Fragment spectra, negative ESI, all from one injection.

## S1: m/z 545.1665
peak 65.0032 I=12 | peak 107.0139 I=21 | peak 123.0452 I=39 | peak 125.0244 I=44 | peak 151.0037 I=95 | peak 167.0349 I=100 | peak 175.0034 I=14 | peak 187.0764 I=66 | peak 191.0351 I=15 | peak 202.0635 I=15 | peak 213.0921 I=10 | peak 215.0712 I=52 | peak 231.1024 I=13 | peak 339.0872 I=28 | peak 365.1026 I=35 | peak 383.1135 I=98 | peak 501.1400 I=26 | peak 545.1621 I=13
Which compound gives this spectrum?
Ion C27H29O12-, likely [M-H]- of C27H30O12; structure open. Collision energy 27.5.
Peaks: 65.0032 C4HO-; 123.0452 C7H7O2-; 125.0244 C6H5O3-; 167.0349 C8H7O4-; 187.0764 C12H11O2-; 191.0351 C10H7O4-; 202.0635 C12H10O3-•; 213.0921 C14H13O2-; 215.0712 C13H11O3-; 231.1024 C14H15O3-; 339.0872 C19H15O6-; 383.1135 C21H19O7-; 501.1400 C25H25O11-; 545.1621 precursor

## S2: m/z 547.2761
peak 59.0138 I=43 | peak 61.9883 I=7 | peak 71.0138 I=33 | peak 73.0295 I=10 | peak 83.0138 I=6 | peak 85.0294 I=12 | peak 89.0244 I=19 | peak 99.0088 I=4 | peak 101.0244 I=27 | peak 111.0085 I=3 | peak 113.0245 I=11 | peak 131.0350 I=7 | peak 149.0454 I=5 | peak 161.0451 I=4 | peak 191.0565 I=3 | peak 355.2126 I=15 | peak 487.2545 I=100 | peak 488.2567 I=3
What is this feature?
Level 3: related to the [M+CH3COO]- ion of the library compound, CC1(C)C2CC=C(COC3OC(COC4OCC(O)(CO)C4O)C(O)C(O)C3O)C1C2, with +C3H6 (+42.0470 Da). Formula C24H40O10, [M+CH3COO]-. Treat the relationship as a lead only. Collision energy 27.5.
Peaks: 59.0138 C2H3O2-; 71.0138 C3H3O2-; 73.0295 C3H5O2-; 85.0294 C4H5O2-; 89.0244 C3H5O3-; 99.0088 C4H3O3-; 101.0244 C4H5O3-; 113.0245 C5H5O3-; 131.0350 C5H7O4-; 149.0454 C5H9O5-; 161.0451 C6H9O5-; 191.0565 C7H11O6-; 355.2126 C19H31O6-; 487.2545 C24H39O10-

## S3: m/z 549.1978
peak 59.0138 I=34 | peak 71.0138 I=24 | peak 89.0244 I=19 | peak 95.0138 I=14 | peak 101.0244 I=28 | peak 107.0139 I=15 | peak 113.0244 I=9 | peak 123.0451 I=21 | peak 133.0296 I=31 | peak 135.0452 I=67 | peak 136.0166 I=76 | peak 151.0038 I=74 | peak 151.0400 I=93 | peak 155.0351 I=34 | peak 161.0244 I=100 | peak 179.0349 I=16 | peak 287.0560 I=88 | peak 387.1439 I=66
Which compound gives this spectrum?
Ion C27H33O12-, likely [M-H]- of C27H34O12; structure open. Collision energy 27.5.
Structure candidates for C27H34O12 [M-H]-, most likely first: 0.15 Eucommin A, COc1cc(C2OCC3C(c4cc(OC)c(OC5OC(CO)C(O)C(O)C5O)c(OC)c4)OCC23)ccc1O; 0.85 something else
Peaks: 59.0138 C2H3O2-; 71.0138 C3H3O2-; 89.0244 C3H5O3-; 95.0138 C5H3O2-; 101.0244 C4H5O3-; 113.0244 C5H5O3-; 123.0451 C7H7O2-; 133.0296 C8H5O2-; 135.0452 C8H7O2-; 136.0166 C7H4O3-•; 151.0400 C8H7O3-; 155.0351 C7H7O4-; 161.0244 C9H5O3-; 179.0349 C9H7O4-; 287.0560 C15H11O6-
